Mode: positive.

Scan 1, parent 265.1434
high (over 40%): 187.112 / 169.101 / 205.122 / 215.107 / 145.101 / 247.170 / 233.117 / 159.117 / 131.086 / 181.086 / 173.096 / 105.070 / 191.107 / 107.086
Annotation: Ion formula C15H21O4+; adduct and structure open. Estimated probability 0.99. Elutes at 9.3 min.
Peaks:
- 233.117 = C14H17O3+
- 215.107 = C14H15O2+
- 205.122 = C13H17O2+
- 191.107 = C12H15O2+
- 187.112 = C13H15O+
- 181.086 = C10H13O3+
- 173.096 = C12H13O+
- 169.101 = C13H13+
- 159.117 = C12H15+
- 107.086 = C8H11+
- 105.070 = C8H9+

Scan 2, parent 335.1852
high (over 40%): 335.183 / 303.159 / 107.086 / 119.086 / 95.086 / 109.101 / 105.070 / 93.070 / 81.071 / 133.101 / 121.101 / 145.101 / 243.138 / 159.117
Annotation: Unassigned. Elutes at 9.4 min.

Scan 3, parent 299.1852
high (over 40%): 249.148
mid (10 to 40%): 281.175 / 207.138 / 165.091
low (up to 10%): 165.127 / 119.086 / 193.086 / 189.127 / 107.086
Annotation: Ion formula C16H27O5+; adduct and structure open. Estimated probability 1.00. Elutes at 9.4 min.
Peaks:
- 281.175 = C16H25O4+
- 249.148 = C15H21O3+
- 207.138 = C13H19O2+
- 165.091 = C10H13O2+

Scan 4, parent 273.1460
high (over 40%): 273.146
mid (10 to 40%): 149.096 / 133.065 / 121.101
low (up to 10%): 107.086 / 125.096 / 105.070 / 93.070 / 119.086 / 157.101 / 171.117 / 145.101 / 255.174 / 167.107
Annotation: C15H22NaO3+; most likely C15H22O3 as [M+Na]+. No structure assigned. Estimated probability 0.96. Elutes at 9.5 min.
Peaks:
- 273.146 = precursor
- 171.117 = C13H15+
- 167.107 = C10H15O2+
- 157.101 = C12H13+
- 149.096 = C10H13O+
- 133.065 = C9H9O+
- 125.096 = C8H13O+
- 119.086 = C9H11+
- 107.086 = C8H11+
- 105.070 = C8H9+
- 93.070 = C7H9+

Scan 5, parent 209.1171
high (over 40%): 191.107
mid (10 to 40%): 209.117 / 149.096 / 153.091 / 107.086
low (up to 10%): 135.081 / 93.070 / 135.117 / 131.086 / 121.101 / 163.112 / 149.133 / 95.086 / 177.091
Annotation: Ion formula C12H17O3+; adduct and structure open. Estimated probability 1.00. Elutes at 9.5 min.
Peaks:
- 209.117 = precursor
- 191.107 = C12H15O2+
- 177.091 = C11H13O2+
- 163.112 = C11H15O+
- 153.091 = C9H13O2+
- 149.096 = C10H13O+
- 135.117 = C10H15+
- 107.086 = C8H11+
- 95.086 = C7H11+
- 93.070 = C7H9+

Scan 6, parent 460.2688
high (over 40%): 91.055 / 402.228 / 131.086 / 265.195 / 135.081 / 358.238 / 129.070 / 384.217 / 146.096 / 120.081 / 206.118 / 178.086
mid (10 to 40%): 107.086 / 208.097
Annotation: Ion formula C26H38NO6+; adduct and structure open. Estimated probability 0.97. Elutes at 9.5 min.
Peaks:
- 402.228 = C23H32NO5+
- 384.217 = C23H30NO4+
- 358.238 = C22H32NO3+
- 265.195 = C20H25+
- 208.097 = C11H14NO3+
- 206.118 = C12H16NO2+
- 178.086 = C10H12NO2+
- 146.096 = C10H12N+
- 129.070 = C10H9+
- 120.081 = C8H10N+
- 107.086 = C8H11+
- 91.055 = C7H7+

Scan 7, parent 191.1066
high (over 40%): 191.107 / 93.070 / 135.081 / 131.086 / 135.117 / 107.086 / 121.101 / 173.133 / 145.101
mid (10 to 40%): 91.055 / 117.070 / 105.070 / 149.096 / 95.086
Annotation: Ion formula C12H15O2+; adduct and structure open. Estimated probability 1.00. Elutes at 9.6 min.
Peaks:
- 191.107 = precursor
- 149.096 = C10H13O+
- 135.117 = C10H15+
- 117.070 = C9H9+
- 107.086 = C8H11+
- 105.070 = C8H9+
- 95.086 = C7H11+
- 93.070 = C7H9+
- 91.055 = C7H7+

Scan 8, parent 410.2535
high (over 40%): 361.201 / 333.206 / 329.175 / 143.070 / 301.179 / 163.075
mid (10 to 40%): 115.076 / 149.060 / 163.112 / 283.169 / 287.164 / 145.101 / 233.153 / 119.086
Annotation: C22H36NO6+; most likely C22H32O6 as [M+NH4]+. No structure assigned. Estimated probability 0.97. Elutes at 9.7 min.
Peaks:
- 361.201 = C21H29O5+
- 333.206 = C20H29O4+
- 329.175 = C20H25O4+
- 301.179 = C19H25O3+
- 283.169 = C19H23O2+
- 233.153 = C15H21O2+
- 163.112 = C11H15O+
- 163.075 = C10H11O2+
- 149.060 = C9H9O2+
- 143.070 = C7H11O3+
- 119.086 = C9H11+
- 115.076 = C6H11O2+

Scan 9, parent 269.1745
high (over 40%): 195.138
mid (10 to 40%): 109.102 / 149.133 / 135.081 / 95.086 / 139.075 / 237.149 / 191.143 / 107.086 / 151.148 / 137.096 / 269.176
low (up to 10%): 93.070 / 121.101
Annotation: C15H25O4+; most likely C15H24O4 as [M+H]+. No structure assigned. Estimated probability 0.89. Elutes at 9.7 min.
Peaks:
- 269.176 = precursor
- 237.149 = C14H21O3+
- 195.138 = C12H19O2+
- 191.143 = C13H19O+
- 151.148 = C11H19+
- 149.133 = C11H17+
- 139.075 = C8H11O2+
- 137.096 = C9H13O+
- 109.102 = C8H13+
- 107.086 = C8H11+
- 95.086 = C7H11+
- 93.070 = C7H9+

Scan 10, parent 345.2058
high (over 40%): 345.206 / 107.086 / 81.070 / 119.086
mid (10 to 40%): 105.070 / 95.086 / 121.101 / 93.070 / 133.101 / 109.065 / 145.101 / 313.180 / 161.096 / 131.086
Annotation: Ion formula C21H29O4+; adduct and structure open. Estimated probability 1.00. Elutes at 9.7 min.
Peaks:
- 345.206 = precursor
- 313.180 = C20H25O3+
- 161.096 = C11H13O+
- 119.086 = C9H11+
- 109.065 = C7H9O+
- 107.086 = C8H11+
- 105.070 = C8H9+
- 95.086 = C7H11+
- 93.070 = C7H9+
- 81.070 = C6H9+

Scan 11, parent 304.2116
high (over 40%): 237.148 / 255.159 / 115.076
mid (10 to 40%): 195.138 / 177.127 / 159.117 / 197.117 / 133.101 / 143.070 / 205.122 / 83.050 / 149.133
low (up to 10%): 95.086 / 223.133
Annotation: Ion formula C15H30NO5+; adduct and structure open. Estimated probability 1.00. Elutes at 9.8 min.
Peaks:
- 255.159 = C14H23O4+
- 237.148 = C14H21O3+
- 223.133 = C13H19O3+
- 205.122 = C13H17O2+
- 195.138 = C12H19O2+
- 177.127 = C12H17O+
- 159.117 = C12H15+
- 149.133 = C11H17+
- 143.070 = C7H11O3+
- 115.076 = C6H11O2+
- 95.086 = C7H11+
- 83.050 = C5H7O+

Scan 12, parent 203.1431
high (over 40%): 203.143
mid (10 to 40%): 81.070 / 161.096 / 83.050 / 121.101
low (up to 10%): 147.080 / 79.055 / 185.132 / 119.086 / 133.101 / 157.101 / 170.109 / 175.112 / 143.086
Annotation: Ion formula C14H19O+; adduct and structure open. Estimated probability 1.00. Elutes at 9.8 min.
Peaks:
- 203.143 = precursor
- 185.132 = C14H17+
- 175.112 = C12H15O+
- 170.109 = C13H14+•
- 161.096 = C11H13O+
- 157.101 = C12H13+
- 147.080 = C10H11O+
- 143.086 = C11H11+
- 119.086 = C9H11+
- 83.050 = C5H7O+
- 81.070 = C6H9+
- 79.055 = C6H7+

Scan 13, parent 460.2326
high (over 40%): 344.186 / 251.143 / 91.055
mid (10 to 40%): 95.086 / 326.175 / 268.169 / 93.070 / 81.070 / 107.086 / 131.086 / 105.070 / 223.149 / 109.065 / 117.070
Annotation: Ion formula C25H34NO7+; adduct and structure open. Estimated probability 0.96. Elutes at 9.8 min.
Peaks:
- 344.186 = C20H26NO4+
- 326.175 = C20H24NO3+
- 268.169 = C18H22NO+
- 251.143 = C18H19O+
- 223.149 = C17H19+
- 117.070 = C9H9+
- 109.065 = C7H9O+
- 107.086 = C8H11+
- 105.070 = C8H9+
- 95.086 = C7H11+
- 93.070 = C7H9+
- 91.055 = C7H7+
- 81.070 = C6H9+

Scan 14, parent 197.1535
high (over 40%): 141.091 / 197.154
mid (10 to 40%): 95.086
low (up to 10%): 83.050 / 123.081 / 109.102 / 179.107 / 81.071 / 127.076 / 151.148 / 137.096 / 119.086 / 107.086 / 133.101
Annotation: Ion formula C12H21O2+; adduct and structure open. Estimated probability 1.00. Elutes at 9.8 min.
Peaks:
- 197.154 = precursor
- 141.091 = C8H13O2+
- 127.076 = C7H11O2+
- 123.081 = C8H11O+
- 109.102 = C8H13+
- 95.086 = C7H11+
- 83.050 = C5H7O+
- 81.071 = C6H9+

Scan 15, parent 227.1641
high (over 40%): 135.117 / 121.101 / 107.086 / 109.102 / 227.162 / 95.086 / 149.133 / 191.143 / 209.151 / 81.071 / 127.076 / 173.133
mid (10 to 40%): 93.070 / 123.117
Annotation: No confident match or formula. Elutes at 9.9 min.

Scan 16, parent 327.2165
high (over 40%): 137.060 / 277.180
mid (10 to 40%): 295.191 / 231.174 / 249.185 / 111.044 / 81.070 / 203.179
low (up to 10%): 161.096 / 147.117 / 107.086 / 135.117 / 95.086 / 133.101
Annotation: C18H31O5+; most likely C18H30O5 as [M+H]+. No structure assigned. Estimated probability 0.97. Elutes at 9.9 min.
Peaks:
- 295.191 = C17H27O4+
- 277.180 = C17H25O3+
- 249.185 = C16H25O2+
- 231.174 = C16H23O+
- 203.179 = C15H23+
- 161.096 = C11H13O+
- 147.117 = C11H15+
- 137.060 = C8H9O2+
- 135.117 = C10H15+
- 111.044 = C6H7O2+
- 107.086 = C8H11+
- 95.086 = C7H11+
- 81.070 = C6H9+
Structure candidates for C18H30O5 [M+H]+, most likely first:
- 0.41 11-(2-methoxy-3,4-dimethyl-5-oxofuran-2-yl)undecanoic acid, COC1(CCCCCCCCCCC(=O)O)OC(=O)C(C)=C1C
- 0.11 COC(=O)CCCCCCCCCCC1(O)OC(=O)C(C)=C1C
- 0.48 not listed

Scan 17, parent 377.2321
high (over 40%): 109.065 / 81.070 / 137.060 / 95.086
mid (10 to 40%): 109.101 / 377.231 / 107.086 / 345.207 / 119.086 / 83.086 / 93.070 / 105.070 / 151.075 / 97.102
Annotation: Ion formula C22H33O5+; adduct and structure open. Estimated probability 1.00. Elutes at 10.0 min.
Peaks:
- 377.231 = precursor
- 345.207 = C21H29O4+
- 151.075 = C9H11O2+
- 137.060 = C8H9O2+
- 119.086 = C9H11+
- 109.101 = C8H13+
- 109.065 = C7H9O+
- 107.086 = C8H11+
- 105.070 = C8H9+
- 97.102 = C7H13+
- 95.086 = C7H11+
- 93.070 = C7H9+
- 83.086 = C6H11+
- 81.070 = C6H9+

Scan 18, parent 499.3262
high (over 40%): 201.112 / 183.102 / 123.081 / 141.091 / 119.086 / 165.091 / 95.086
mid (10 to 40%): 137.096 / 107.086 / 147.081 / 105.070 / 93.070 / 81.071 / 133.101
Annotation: Ion formula C27H47O8+; adduct and structure open. Estimated probability 0.93. Elutes at 10.0 min.
Peaks:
- 201.112 = C10H17O4+
- 183.102 = C10H15O3+
- 165.091 = C10H13O2+
- 147.081 = C10H11O+
- 141.091 = C8H13O2+
- 137.096 = C9H13O+
- 123.081 = C8H11O+
- 119.086 = C9H11+
- 107.086 = C8H11+
- 105.070 = C8H9+
- 95.086 = C7H11+
- 93.070 = C7H9+
- 81.071 = C6H9+

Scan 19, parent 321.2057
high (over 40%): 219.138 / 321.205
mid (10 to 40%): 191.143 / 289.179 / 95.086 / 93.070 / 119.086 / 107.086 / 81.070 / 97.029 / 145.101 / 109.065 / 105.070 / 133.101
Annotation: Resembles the [M+H]+ spectrum of Burrodin (C=C1C(=O)OC2CC(C)C3C(O)CC(=O)C3(C)CC12, m/z 265.1434); the precursor differs by +C4H8. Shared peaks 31, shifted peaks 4. Likely C19H28O4, observed as [M+H]+. The scaffold is a hypothesis. Elutes at 10.0 min.
Peaks:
- 321.205 = precursor
- 219.138 = C14H19O2+
- 191.143 = C13H19O+
- 119.086 = C9H11+
- 109.065 = C7H9O+
- 107.086 = C8H11+
- 105.070 = C8H9+
- 95.086 = C7H11+
- 93.070 = C7H9+
- 81.070 = C6H9+

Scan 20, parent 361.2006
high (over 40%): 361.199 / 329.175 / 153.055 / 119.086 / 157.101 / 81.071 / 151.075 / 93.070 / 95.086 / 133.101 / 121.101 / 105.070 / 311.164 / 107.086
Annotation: No annotation. Elutes at 10.0 min.

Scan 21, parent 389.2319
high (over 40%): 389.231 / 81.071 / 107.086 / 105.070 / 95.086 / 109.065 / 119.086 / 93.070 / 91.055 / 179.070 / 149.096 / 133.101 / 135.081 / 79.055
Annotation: Ion formula C23H33O5+; adduct and structure open. Another ion of the same compound would help confirm this. Estimated probability 0.98. Elutes at 10.1 min.
Peaks:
- 389.231 = precursor
- 179.070 = C10H11O3+
- 149.096 = C10H13O+
- 119.086 = C9H11+
- 109.065 = C7H9O+
- 107.086 = C8H11+
- 105.070 = C8H9+
- 95.086 = C7H11+
- 93.070 = C7H9+
- 91.055 = C7H7+
- 81.071 = C6H9+
- 79.055 = C6H7+

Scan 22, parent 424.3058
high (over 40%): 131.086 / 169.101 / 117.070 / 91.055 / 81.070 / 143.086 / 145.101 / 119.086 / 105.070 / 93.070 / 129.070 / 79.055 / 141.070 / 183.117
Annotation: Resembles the [M+NH4]+ spectrum of cholic acid (CC(CCC(=O)O)C1CCC2C3C(O)CC4CC(O)CCC4(C)C3CC(O)C12C, m/z 426.3214); the precursor differs by -H2. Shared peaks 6, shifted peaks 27. Formula C24H38O5, [M+NH4]+. Treat the relationship as a lead only. Elutes at 10.1 min.
Peaks:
- 183.117 = C14H15+
- 169.101 = C13H13+
- 143.086 = C11H11+
- 141.070 = C11H9+
- 129.070 = C10H9+
- 119.086 = C9H11+
- 117.070 = C9H9+
- 105.070 = C8H9+
- 93.070 = C7H9+
- 91.055 = C7H7+
- 81.070 = C6H9+
- 79.055 = C6H7+

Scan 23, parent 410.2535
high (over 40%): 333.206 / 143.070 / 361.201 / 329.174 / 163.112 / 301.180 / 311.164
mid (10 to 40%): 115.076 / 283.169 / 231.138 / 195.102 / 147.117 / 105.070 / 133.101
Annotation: C22H36NO6+; most likely C22H32O6 as [M+NH4]+. No structure assigned. Estimated probability 0.98. Elutes at 10.1 min.
Peaks:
- 361.201 = C21H29O5+
- 333.206 = C20H29O4+
- 329.174 = C20H25O4+
- 311.164 = C20H23O3+
- 301.180 = C19H25O3+
- 283.169 = C19H23O2+
- 231.138 = C15H19O2+
- 195.102 = C11H15O3+
- 163.112 = C11H15O+
- 147.117 = C11H15+
- 143.070 = C7H11O3+
- 115.076 = C6H11O2+
- 105.070 = C8H9+

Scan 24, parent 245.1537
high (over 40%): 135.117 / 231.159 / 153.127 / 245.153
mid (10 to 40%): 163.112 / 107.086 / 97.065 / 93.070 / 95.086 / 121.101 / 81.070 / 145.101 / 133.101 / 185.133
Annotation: Ion formula C16H21O2+; adduct and structure open. Estimated probability 0.99. Elutes at 10.1 min.
Peaks:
- 245.153 = precursor
- 185.133 = C14H17+
- 163.112 = C11H15O+
- 153.127 = C10H17O+
- 135.117 = C10H15+
- 107.086 = C8H11+
- 97.065 = C6H9O+
- 95.086 = C7H11+
- 93.070 = C7H9+
- 81.070 = C6H9+

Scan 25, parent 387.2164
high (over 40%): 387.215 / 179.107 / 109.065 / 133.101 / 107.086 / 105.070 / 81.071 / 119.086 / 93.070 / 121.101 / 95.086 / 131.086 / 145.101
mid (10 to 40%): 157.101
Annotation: Ion formula C23H31O5+; adduct and structure open. Estimated probability 0.99. Elutes at 10.1 min.
Peaks:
- 387.215 = precursor
- 179.107 = C11H15O2+
- 157.101 = C12H13+
- 119.086 = C9H11+
- 109.065 = C7H9O+
- 107.086 = C8H11+
- 105.070 = C8H9+
- 95.086 = C7H11+
- 93.070 = C7H9+
- 81.071 = C6H9+

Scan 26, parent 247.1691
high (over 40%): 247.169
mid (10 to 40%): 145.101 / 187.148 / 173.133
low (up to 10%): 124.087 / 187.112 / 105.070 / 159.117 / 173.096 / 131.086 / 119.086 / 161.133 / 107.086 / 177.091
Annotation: Ion formula C16H23O2+; adduct and structure open. Estimated probability 1.00. Elutes at 10.2 min.
Peaks:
- 247.169 = precursor
- 187.148 = C14H19+
- 187.112 = C13H15O+
- 177.091 = C11H13O2+
- 173.133 = C13H17+
- 173.096 = C12H13O+
- 161.133 = C12H17+
- 159.117 = C12H15+
- 119.086 = C9H11+
- 107.086 = C8H11+
- 105.070 = C8H9+

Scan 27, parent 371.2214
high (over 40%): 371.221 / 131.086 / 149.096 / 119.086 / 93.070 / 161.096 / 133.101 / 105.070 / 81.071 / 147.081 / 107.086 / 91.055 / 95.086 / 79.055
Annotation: Ion formula C23H31O4+; adduct and structure open. Estimated probability 1.00. Elutes at 10.2 min.
Peaks:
- 371.221 = precursor
- 161.096 = C11H13O+
- 149.096 = C10H13O+
- 147.081 = C10H11O+
- 119.086 = C9H11+
- 107.086 = C8H11+
- 105.070 = C8H9+
- 95.086 = C7H11+
- 93.070 = C7H9+
- 91.055 = C7H7+
- 81.071 = C6H9+
- 79.055 = C6H7+

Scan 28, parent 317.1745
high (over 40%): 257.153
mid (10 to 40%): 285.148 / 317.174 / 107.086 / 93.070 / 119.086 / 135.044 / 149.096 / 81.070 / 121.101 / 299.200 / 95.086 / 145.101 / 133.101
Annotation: Ion formula C19H25O4+; adduct and structure open. Estimated probability 1.00. Elutes at 10.2 min.
Peaks:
- 317.174 = precursor
- 285.148 = C18H21O3+
- 257.153 = C17H21O2+
- 149.096 = C10H13O+
- 135.044 = C8H7O2+
- 119.086 = C9H11+
- 107.086 = C8H11+
- 95.086 = C7H11+
- 93.070 = C7H9+
- 81.070 = C6H9+

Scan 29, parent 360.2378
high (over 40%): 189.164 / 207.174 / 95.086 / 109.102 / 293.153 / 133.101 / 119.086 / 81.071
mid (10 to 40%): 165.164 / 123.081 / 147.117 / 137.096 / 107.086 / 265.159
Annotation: C18H34NO6+; most likely C18H30O6 as [M+NH4]+. No structure assigned. Estimated probability 0.99. Elutes at 10.3 min.
Peaks:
- 207.174 = C14H23O+
- 189.164 = C14H21+
- 165.164 = C12H21+
- 147.117 = C11H15+
- 137.096 = C9H13O+
- 123.081 = C8H11O+
- 119.086 = C9H11+
- 109.102 = C8H13+
- 107.086 = C8H11+
- 95.086 = C7H11+
- 81.071 = C6H9+

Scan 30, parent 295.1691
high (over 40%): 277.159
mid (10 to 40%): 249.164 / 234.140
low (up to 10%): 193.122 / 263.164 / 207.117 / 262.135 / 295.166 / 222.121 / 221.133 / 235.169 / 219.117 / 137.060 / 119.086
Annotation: Ion formula C20H23O2+; adduct and structure open. Estimated probability 1.00. Elutes at 10.3 min.
Peaks:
- 277.159 = C20H21O+
- 249.164 = C19H21+
- 234.140 = C18H18+•
- 221.133 = C17H17+
- 207.117 = C16H15+
- 193.122 = C12H17O2+

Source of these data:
Source given for the study: environmental samples
MS platform: Q Exactive
Preparation in this study: Seawater organic matter extracted (PPL solid phase extraction); LC-MS/MS on Q Exactive, positive mode, DDA versus IODA acquisition.
This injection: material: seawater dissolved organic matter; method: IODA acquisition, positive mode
Data set: IODA Seawater Metabolomics from California Redtide 2020
Repository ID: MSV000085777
